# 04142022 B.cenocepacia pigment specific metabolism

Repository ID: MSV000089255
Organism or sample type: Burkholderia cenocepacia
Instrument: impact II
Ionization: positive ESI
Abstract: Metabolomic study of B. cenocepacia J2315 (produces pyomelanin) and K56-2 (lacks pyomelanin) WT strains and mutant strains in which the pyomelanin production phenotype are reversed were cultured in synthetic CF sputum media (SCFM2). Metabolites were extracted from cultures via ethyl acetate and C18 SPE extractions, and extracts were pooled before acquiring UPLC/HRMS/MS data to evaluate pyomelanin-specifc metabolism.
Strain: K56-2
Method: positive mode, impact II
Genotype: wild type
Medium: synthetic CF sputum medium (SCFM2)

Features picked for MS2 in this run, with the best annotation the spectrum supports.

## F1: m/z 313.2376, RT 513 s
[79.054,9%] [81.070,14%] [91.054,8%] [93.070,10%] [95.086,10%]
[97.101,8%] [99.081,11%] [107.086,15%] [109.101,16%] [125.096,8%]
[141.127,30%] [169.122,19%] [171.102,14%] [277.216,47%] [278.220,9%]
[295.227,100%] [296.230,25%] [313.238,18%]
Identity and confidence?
Ion formula C18H33O4+; adduct and structure open. Estimated probability 1.00.
Peak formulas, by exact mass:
- m/z 79.054 C6H7+
- m/z 81.070 C6H9+
- m/z 91.054 C7H7+
- m/z 93.070 C7H9+
- m/z 95.086 C7H11+
- m/z 97.101 C7H13+
- m/z 99.081 C6H11O+
- m/z 107.086 C8H11+
- m/z 109.101 C8H13+
- m/z 125.096 C8H13O+
- m/z 141.127 C9H17O+
- m/z 169.122 C10H17O2+
- m/z 171.102 C9H15O3+
- m/z 277.216 C18H29O2+ loss of 2 H2O
- m/z 295.227 C18H31O3+ loss of H2O
- m/z 313.238 C18H33O4+ precursor

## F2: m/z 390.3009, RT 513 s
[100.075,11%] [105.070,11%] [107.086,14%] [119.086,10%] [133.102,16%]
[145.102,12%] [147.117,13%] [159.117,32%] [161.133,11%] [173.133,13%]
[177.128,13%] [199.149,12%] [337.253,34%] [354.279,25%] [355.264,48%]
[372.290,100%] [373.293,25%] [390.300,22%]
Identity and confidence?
Ion formula C24H40NO3+; adduct and structure open. Likely class: Steroids and steroid derivatives. Estimated probability 1.00.
Peak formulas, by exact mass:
- m/z 100.075 C5H10NO+
- m/z 105.070 C8H9+
- m/z 107.086 C8H11+
- m/z 119.086 C9H11+
- m/z 133.102 C10H13+
- m/z 145.102 C11H13+
- m/z 147.117 C11H15+
- m/z 159.117 C12H15+
- m/z 161.133 C12H17+
- m/z 173.133 C13H17+
- m/z 177.128 C12H17O+
- m/z 199.149 C15H19+
- m/z 337.253 C24H33O+ loss of 2 H2O + NH3
- m/z 354.279 C24H36NO+ loss of 2 H2O
- m/z 355.264 C24H35O2+ loss of H2O + NH3
- m/z 372.290 C24H38NO2+ loss of H2O
- m/z 390.300 C24H40NO3+ precursor

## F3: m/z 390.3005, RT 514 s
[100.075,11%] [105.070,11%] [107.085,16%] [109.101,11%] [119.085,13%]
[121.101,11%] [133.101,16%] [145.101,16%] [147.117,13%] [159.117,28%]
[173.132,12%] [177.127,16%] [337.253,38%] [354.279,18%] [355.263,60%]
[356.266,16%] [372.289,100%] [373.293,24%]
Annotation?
Ion formula C24H40NO3+; adduct and structure open. Likely class: Steroids and steroid derivatives. Estimated probability 1.00.
Peak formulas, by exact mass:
- m/z 100.075 C5H10NO+
- m/z 105.070 C8H9+
- m/z 107.085 C8H11+
- m/z 109.101 C8H13+
- m/z 119.085 C9H11+
- m/z 121.101 C9H13+
- m/z 133.101 C10H13+
- m/z 145.101 C11H13+
- m/z 147.117 C11H15+
- m/z 159.117 C12H15+
- m/z 173.132 C13H17+
- m/z 177.127 C12H17O+
- m/z 337.253 C24H33O+ loss of 2 H2O + NH3
- m/z 354.279 C24H36NO+ loss of 2 H2O
- m/z 355.263 C24H35O2+ loss of H2O + NH3
- m/z 372.289 C24H38NO2+ loss of H2O

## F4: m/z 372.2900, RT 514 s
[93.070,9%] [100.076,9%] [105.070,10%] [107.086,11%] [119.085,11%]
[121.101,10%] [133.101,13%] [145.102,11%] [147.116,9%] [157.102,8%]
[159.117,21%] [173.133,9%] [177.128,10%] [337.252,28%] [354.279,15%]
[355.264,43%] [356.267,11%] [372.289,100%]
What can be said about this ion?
Ion formula C24H38NO2+; adduct and structure open. Likely class: Steroids and steroid derivatives. Estimated probability 0.99.
Peak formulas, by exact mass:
- m/z 93.070 C7H9+
- m/z 100.076 C5H10NO+
- m/z 105.070 C8H9+
- m/z 107.086 C8H11+
- m/z 119.085 C9H11+
- m/z 121.101 C9H13+
- m/z 133.101 C10H13+
- m/z 145.102 C11H13+
- m/z 147.116 C11H15+
- m/z 157.102 C12H13+
- m/z 159.117 C12H15+
- m/z 173.133 C13H17+
- m/z 177.128 C12H17O+
- m/z 337.252 C24H33O+ loss of H2O + NH3
- m/z 354.279 C24H36NO+ loss of H2O
- m/z 355.264 C24H35O2+ loss of NH3
- m/z 372.289 C24H38NO2+ precursor

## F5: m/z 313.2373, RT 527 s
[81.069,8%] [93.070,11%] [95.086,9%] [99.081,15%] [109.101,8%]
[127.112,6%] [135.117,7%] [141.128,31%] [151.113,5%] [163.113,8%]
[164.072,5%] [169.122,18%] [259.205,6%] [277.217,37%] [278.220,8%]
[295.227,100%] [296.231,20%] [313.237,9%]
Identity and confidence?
Level 3: related to FA 18:2;O, with +O (+15.9949 Da). So [M+H]+ of C18H32O4. The formula is firmer than the structure.
Peak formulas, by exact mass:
- m/z 81.069 C6H9+
- m/z 93.070 C7H9+
- m/z 95.086 C7H11+
- m/z 99.081 C6H11O+
- m/z 109.101 C8H13+
- m/z 127.112 C8H15O+
- m/z 135.117 C10H15+
- m/z 163.113 C11H15O+
- m/z 169.122 C10H17O2+
- m/z 277.217 C18H29O2+ loss of 2 H2O
- m/z 295.227 C18H31O3+ loss of H2O
- m/z 313.237 C18H33O4+ precursor

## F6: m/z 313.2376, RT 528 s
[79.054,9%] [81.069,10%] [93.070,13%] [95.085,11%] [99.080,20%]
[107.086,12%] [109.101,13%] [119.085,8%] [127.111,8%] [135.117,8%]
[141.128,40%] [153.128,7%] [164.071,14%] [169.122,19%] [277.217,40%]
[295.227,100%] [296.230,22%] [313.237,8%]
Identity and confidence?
Ion formula C18H33O4+; adduct and structure open. Estimated probability 1.00.
Peak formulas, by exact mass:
- m/z 79.054 C6H7+
- m/z 81.069 C6H9+
- m/z 93.070 C7H9+
- m/z 95.085 C7H11+
- m/z 99.080 C6H11O+
- m/z 107.086 C8H11+
- m/z 109.101 C8H13+
- m/z 119.085 C9H11+
- m/z 127.111 C8H15O+
- m/z 135.117 C10H15+
- m/z 141.128 C9H17O+
- m/z 153.128 C10H17O+
- m/z 169.122 C10H17O2+
- m/z 295.227 C18H31O3+ loss of H2O
- m/z 313.237 C18H33O4+ precursor

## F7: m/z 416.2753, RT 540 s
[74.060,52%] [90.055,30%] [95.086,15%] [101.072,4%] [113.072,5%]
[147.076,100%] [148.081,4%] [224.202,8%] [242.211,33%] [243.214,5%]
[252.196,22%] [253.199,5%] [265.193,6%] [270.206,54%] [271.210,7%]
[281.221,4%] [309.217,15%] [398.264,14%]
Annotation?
C20H38N3O6+; most likely C20H37N3O6 as [M+H]+. No structure assigned. Estimated probability 0.99.
Peak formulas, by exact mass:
- m/z 74.060 C3H8NO+
- m/z 90.055 C3H8NO2+
- m/z 95.086 C7H11+
- m/z 101.072 C4H9N2O+
- m/z 113.072 C5H9N2O+
- m/z 147.076 C5H11N2O3+
- m/z 224.202 C14H26NO+
- m/z 242.211 C14H28NO2+
- m/z 252.196 C15H26NO2+
- m/z 270.206 C15H28NO3+
- m/z 309.217 C17H29N2O3+
- m/z 398.264 C20H36N3O5+ loss of H2O

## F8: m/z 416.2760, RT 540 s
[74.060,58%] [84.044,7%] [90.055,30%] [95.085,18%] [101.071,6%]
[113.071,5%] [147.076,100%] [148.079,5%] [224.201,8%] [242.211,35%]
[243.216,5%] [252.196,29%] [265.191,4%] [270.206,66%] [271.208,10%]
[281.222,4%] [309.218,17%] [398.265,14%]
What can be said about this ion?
C20H38N3O6+; most likely C20H37N3O6 as [M+H]+. No structure assigned. Likely class: Carboxylic acids and derivatives. Estimated probability 0.99.
Peak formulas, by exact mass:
- m/z 74.060 C3H8NO+
- m/z 84.044 C4H6NO+
- m/z 90.055 C3H8NO2+
- m/z 95.085 C7H11+
- m/z 101.071 C4H9N2O+
- m/z 113.071 C5H9N2O+
- m/z 147.076 C5H11N2O3+
- m/z 224.201 C14H26NO+
- m/z 242.211 C14H28NO2+
- m/z 252.196 C15H26NO2+
- m/z 265.191 C15H25N2O2+
- m/z 270.206 C15H28NO3+
- m/z 281.222 C16H29N2O2+
- m/z 309.218 C17H29N2O3+
- m/z 398.265 C20H36N3O5+ loss of H2O

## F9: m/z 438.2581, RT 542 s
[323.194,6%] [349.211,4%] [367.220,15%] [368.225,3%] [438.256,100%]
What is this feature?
C20H37N3NaO6+; most likely C20H37N3O6 as [M+Na]+. No structure assigned. Estimated probability 0.94.
Peak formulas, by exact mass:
- m/z 323.194 C15H28N2NaO4+
- m/z 349.211 C19H29N2O4+ loss of CH8NNaO2
- m/z 367.220 C17H32N2NaO5+ loss of C3H5NO
- m/z 438.256 C20H37N3NaO6+ precursor

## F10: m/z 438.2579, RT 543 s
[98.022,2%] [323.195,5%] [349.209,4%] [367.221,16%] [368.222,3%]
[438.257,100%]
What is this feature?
C20H37N3NaO6+; most likely C20H37N3O6 as [M+Na]+. No structure assigned. Estimated probability 0.94.
Peak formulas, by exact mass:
- m/z 98.022 C2H5NNaO2+
- m/z 349.209 C17H30N2NaO4+ loss of C3H7NO2
- m/z 367.221 C17H32N2NaO5+ loss of C3H5NO
- m/z 438.257 C20H37N3NaO6+ precursor

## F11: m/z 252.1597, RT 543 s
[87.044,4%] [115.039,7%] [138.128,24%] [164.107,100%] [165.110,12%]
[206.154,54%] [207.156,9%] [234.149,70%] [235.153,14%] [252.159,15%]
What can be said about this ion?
C14H22NO3+; most likely C14H21NO3 as [M+H]+. No structure assigned. Estimated probability 0.99.
Peak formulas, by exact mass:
- m/z 115.039 C5H7O3+
- m/z 138.128 C9H16N+
- m/z 164.107 C10H14NO+ loss of C4H8O2
- m/z 206.154 C13H20NO+ loss of CH2O2
- m/z 234.149 C14H20NO2+ loss of H2O
- m/z 252.159 C14H22NO3+ precursor

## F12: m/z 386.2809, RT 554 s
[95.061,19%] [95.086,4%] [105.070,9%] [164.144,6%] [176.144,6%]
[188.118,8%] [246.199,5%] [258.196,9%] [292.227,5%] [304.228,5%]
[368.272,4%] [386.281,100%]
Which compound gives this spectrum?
Ion formula C23H36N3O2+; adduct and structure open. Estimated probability 0.96.
Peak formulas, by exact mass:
- m/z 95.061 C5H7N2+
- m/z 95.086 C7H11+
- m/z 105.070 C8H9+
- m/z 164.144 C11H18N+
- m/z 176.144 C12H18N+
- m/z 188.118 C11H14N3+
- m/z 246.199 C17H26O+•
- m/z 258.196 C16H24N3+
- m/z 292.227 C18H30NO2+ loss of C5H6N2
- m/z 304.228 C19H30NO2+ loss of C4H6N2
- m/z 386.281 C23H36N3O2+ precursor

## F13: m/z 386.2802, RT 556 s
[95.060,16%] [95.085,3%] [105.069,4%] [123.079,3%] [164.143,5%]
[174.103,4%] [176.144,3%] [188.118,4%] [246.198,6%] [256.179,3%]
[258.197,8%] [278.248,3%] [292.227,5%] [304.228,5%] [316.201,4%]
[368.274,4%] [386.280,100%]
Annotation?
Ion formula C23H36N3O2+; adduct and structure open. Estimated probability 0.96.
Peak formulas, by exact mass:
- m/z 95.060 C5H7N2+
- m/z 95.085 C7H11+
- m/z 105.069 C8H9+
- m/z 123.079 C6H9N3+•
- m/z 164.143 C11H18N+
- m/z 174.103 C10H12N3+
- m/z 176.144 C12H18N+
- m/z 188.118 C11H14N3+
- m/z 246.198 C17H26O+•
- m/z 278.248 C18H32NO+
- m/z 292.227 C18H30NO2+ loss of C5H6N2
- m/z 304.228 C19H30NO2+ loss of C4H6N2
- m/z 316.201 C18H26N3O2+ loss of C5H10
- m/z 386.280 C23H36N3O2+ precursor

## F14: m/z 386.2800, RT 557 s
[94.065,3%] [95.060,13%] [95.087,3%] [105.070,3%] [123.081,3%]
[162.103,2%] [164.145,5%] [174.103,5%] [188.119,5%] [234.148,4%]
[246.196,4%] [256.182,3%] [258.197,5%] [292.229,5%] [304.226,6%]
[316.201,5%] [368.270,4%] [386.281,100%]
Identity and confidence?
Ion formula C23H36N3O2+; adduct and structure open. Estimated probability 0.96.
Peak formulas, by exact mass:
- m/z 94.065 C6H8N+
- m/z 95.060 C5H7N2+
- m/z 105.070 C8H9+
- m/z 123.081 C8H11O+
- m/z 162.103 C9H12N3+
- m/z 174.103 C10H12N3+
- m/z 188.119 C11H14N3+
- m/z 234.148 C14H20NO2+
- m/z 246.196 C15H24N3+
- m/z 256.182 C18H24O+•
- m/z 258.197 C16H24N3+
- m/z 316.201 C18H26N3O2+ loss of C5H10
- m/z 368.270 C23H34N3O+ loss of H2O
- m/z 386.281 C23H36N3O2+ precursor

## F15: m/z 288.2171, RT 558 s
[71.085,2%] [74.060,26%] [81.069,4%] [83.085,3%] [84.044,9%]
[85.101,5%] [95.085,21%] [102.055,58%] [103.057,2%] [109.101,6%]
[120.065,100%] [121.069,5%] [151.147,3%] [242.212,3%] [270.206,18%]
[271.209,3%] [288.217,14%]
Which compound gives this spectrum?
Ion formula C15H30NO4+; adduct and structure open. Likely class: Carboxylic acids and derivatives. Estimated probability 1.00.
Peak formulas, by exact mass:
- m/z 74.060 C3H8NO+
- m/z 81.069 C6H9+
- m/z 84.044 C4H6NO+
- m/z 85.101 C6H13+
- m/z 95.085 C7H11+
- m/z 102.055 C4H8NO2+
- m/z 109.101 C8H13+
- m/z 120.065 C4H10NO3+
- m/z 270.206 C15H28NO3+ loss of H2O
- m/z 288.217 C15H30NO4+ precursor

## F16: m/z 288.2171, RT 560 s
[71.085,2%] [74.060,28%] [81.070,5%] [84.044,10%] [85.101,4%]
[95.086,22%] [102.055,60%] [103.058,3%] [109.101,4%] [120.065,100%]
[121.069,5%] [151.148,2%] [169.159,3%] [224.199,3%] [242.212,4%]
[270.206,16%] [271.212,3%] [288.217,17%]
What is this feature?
Ion formula C15H30NO4+; adduct and structure open. Likely class: Carboxylic acids and derivatives. Estimated probability 1.00.
Peak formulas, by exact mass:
- m/z 74.060 C3H8NO+
- m/z 81.070 C6H9+
- m/z 84.044 C4H6NO+
- m/z 85.101 C6H13+
- m/z 95.086 C7H11+
- m/z 102.055 C4H8NO2+
- m/z 120.065 C4H10NO3+
- m/z 242.212 C14H28NO2+ loss of CH2O2
- m/z 270.206 C15H28NO3+ loss of H2O
- m/z 288.217 C15H30NO4+ precursor

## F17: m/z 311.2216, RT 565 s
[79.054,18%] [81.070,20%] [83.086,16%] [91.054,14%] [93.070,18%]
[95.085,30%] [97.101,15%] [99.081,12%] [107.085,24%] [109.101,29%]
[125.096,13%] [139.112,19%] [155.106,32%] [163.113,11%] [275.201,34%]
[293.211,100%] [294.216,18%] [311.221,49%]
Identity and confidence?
Ion formula C18H31O4+; adduct and structure open. Estimated probability 1.00.
Peak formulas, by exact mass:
- m/z 79.054 C6H7+
- m/z 81.070 C6H9+
- m/z 83.086 C6H11+
- m/z 91.054 C7H7+
- m/z 93.070 C7H9+
- m/z 95.085 C7H11+
- m/z 97.101 C7H13+
- m/z 99.081 C6H11O+
- m/z 107.085 C8H11+
- m/z 109.101 C8H13+
- m/z 125.096 C8H13O+
- m/z 139.112 C9H15O+
- m/z 155.106 C9H15O2+
- m/z 275.201 C18H27O2+ loss of 2 H2O
- m/z 293.211 C18H29O3+ loss of H2O
- m/z 311.221 C18H31O4+ precursor

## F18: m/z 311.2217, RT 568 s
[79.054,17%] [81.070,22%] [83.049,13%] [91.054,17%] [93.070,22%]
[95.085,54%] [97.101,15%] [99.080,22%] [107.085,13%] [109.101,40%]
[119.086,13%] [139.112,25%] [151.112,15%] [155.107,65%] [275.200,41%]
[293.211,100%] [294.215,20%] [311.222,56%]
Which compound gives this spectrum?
Ion formula C18H31O4+; adduct and structure open. Estimated probability 1.00.
Peak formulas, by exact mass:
- m/z 79.054 C6H7+
- m/z 81.070 C6H9+
- m/z 83.049 C5H7O+
- m/z 91.054 C7H7+
- m/z 93.070 C7H9+
- m/z 95.085 C7H11+
- m/z 97.101 C7H13+
- m/z 99.080 C6H11O+
- m/z 107.085 C8H11+
- m/z 109.101 C8H13+
- m/z 119.086 C9H11+
- m/z 139.112 C9H15O+
- m/z 151.112 C10H15O+
- m/z 155.107 C9H15O2+
- m/z 275.200 C18H27O2+ loss of 2 H2O
- m/z 293.211 C18H29O3+ loss of H2O
- m/z 311.222 C18H31O4+ precursor

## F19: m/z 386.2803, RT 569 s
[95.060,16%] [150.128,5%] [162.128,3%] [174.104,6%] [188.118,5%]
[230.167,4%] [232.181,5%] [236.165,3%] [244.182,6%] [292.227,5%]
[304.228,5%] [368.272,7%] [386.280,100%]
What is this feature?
C23H36N3O2+; most likely C23H35N3O2 as [M+H]+. No structure assigned. Estimated probability 0.96.
Peak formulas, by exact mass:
- m/z 95.060 C5H7N2+
- m/z 150.128 C10H16N+
- m/z 162.128 C11H16N+
- m/z 174.104 C12H14O+•
- m/z 188.118 C11H14N3+
- m/z 230.167 C16H22O+•
- m/z 232.181 C14H22N3+
- m/z 236.165 C14H22NO2+
- m/z 244.182 C17H24O+•
- m/z 292.227 C18H30NO2+ loss of C5H6N2
- m/z 304.228 C19H30NO2+ loss of C4H6N2
- m/z 386.280 C23H36N3O2+ precursor

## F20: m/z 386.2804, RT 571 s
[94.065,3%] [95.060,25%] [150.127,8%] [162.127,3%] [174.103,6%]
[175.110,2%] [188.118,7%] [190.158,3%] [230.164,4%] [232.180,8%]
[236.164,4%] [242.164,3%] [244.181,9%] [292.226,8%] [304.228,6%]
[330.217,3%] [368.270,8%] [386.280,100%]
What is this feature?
C23H36N3O2+; most likely C23H35N3O2 as [M+H]+. No structure assigned. Estimated probability 0.96.
Peak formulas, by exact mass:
- m/z 94.065 C6H8N+
- m/z 95.060 C5H7N2+
- m/z 150.127 C10H16N+
- m/z 162.127 C11H16N+
- m/z 174.103 C10H12N3+
- m/z 175.110 C10H13N3+•
- m/z 188.118 C11H14N3+
- m/z 190.158 C13H20N+
- m/z 232.180 C14H22N3+
- m/z 242.164 C15H20N3+
- m/z 244.181 C15H22N3+
- m/z 292.226 C18H30NO2+ loss of C5H6N2
- m/z 304.228 C19H30NO2+ loss of C4H6N2
- m/z 330.217 C19H28N3O2+ loss of C4H8
- m/z 368.270 C23H34N3O+ loss of H2O
- m/z 386.280 C23H36N3O2+ precursor
